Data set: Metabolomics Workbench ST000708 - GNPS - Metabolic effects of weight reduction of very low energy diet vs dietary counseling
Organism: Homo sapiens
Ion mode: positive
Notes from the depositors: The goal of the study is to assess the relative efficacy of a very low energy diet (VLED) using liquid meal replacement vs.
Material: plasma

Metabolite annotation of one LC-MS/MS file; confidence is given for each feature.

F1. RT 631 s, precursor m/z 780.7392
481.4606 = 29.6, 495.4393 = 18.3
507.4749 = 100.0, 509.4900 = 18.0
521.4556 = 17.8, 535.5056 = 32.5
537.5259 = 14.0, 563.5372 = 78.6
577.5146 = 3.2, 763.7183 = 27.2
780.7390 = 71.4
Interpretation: Ion C49H98NO5+, likely [M+NH4]+ of C49H94O5; structure open. Class: Glycerolipids. (p = 0.99).
Peak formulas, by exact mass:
  m/z 481.4606 C31H61O3+
  m/z 495.4393 C31H59O4+
  m/z 507.4749 C33H63O3+
  m/z 509.4900 C33H65O3+
  m/z 535.5056 C35H67O3+
  m/z 537.5259 C35H69O3+
  m/z 563.5372 C37H71O3+
  m/z 763.7183 C49H95O5+ loss of NH3
  m/z 780.7390 C49H98NO5+ (precursor)

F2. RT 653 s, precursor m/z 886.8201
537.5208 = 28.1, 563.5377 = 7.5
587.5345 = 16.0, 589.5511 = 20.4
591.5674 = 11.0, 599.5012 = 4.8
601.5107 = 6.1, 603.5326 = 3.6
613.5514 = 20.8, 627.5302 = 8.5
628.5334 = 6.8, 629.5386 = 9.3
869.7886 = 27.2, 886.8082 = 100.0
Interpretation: The ion is C57H108NO5+. Class: Glycerolipids. (p = 0.99).
Peak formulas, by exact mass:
  m/z 537.5208 C35H69O3+
  m/z 563.5377 C37H71O3+
  m/z 589.5511 C39H73O3+
  m/z 591.5674 C39H75O3+
  m/z 603.5326 C39H71O4+
  m/z 613.5514 C41H73O3+
  m/z 629.5386 C40H71NO4+•

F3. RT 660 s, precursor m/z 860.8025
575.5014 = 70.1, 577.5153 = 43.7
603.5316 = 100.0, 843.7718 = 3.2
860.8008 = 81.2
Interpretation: Ion C55H106NO5+, likely [M+NH4]+ of C55H102O5; structure open. Class: Glycerolipids. (p = 0.97).
Peak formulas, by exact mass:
  m/z 575.5014 C37H67O4+
  m/z 577.5153 C37H69O4+
  m/z 603.5316 C39H71O4+
  m/z 860.8008 C55H106NO5+ (precursor)

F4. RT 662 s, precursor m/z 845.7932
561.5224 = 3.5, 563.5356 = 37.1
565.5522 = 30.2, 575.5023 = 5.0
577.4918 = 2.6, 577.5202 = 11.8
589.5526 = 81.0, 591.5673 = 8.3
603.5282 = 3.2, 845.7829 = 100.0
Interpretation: Ion formula probably C55H105O5+.
Peak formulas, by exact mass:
  m/z 561.5224 C37H69O3+
  m/z 563.5356 C37H71O3+
  m/z 565.5522 C37H73O3+
  m/z 575.5023 C37H67O4+
  m/z 577.5202 C37H69O4+
  m/z 589.5526 C39H73O3+
  m/z 591.5673 C39H75O3+

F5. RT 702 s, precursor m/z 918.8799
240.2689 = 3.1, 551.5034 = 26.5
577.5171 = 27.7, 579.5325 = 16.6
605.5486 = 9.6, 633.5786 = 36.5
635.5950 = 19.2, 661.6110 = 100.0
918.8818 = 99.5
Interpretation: Ion formula probably C59H116NO5+.
Peak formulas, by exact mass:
  m/z 551.5034 C35H67O4+
  m/z 577.5171 C37H69O4+
  m/z 579.5325 C37H71O4+
  m/z 605.5486 C39H73O4+
  m/z 633.5786 C41H77O4+
  m/z 635.5950 C41H79O4+
  m/z 661.6110 C43H81O4+
  m/z 918.8818 C59H116NO5+ (precursor)

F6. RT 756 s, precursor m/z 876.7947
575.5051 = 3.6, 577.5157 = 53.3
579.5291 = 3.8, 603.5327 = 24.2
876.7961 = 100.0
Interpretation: Ion C55H106NO6+, likely [M+NH4]+ of C55H102O6; structure open. Class: Glycerolipids. (p = 1.00).
Peak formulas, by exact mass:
  m/z 575.5051 C37H67O4+
  m/z 577.5157 C37H69O4+
  m/z 603.5327 C39H71O4+
  m/z 876.7961 C55H106NO6+ (precursor)
